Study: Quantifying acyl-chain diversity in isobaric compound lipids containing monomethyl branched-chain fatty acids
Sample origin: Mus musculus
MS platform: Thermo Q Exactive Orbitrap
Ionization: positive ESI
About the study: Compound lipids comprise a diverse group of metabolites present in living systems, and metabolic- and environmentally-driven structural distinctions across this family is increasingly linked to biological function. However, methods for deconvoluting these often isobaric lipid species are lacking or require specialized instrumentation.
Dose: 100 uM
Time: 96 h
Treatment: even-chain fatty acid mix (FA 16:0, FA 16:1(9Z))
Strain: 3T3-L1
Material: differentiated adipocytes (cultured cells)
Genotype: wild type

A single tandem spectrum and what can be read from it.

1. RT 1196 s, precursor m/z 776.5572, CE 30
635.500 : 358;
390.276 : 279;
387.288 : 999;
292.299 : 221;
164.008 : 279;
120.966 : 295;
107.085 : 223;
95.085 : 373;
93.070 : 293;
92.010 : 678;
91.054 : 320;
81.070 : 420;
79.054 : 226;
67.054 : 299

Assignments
1 (776.5572): Composition C45H79NO7P+; not identified further. Likely class: Glycerophospholipids.
Annotated peaks: 390.276: C20H41NO4P+; 387.288: C25H39O3+; 292.299: C20H38N+; 107.085: C8H11+; 95.085: C7H11+; 93.070: C7H9+; 91.054: C7H7+; 81.070: C6H9+; 79.054: C6H7+; 67.054: C5H7+
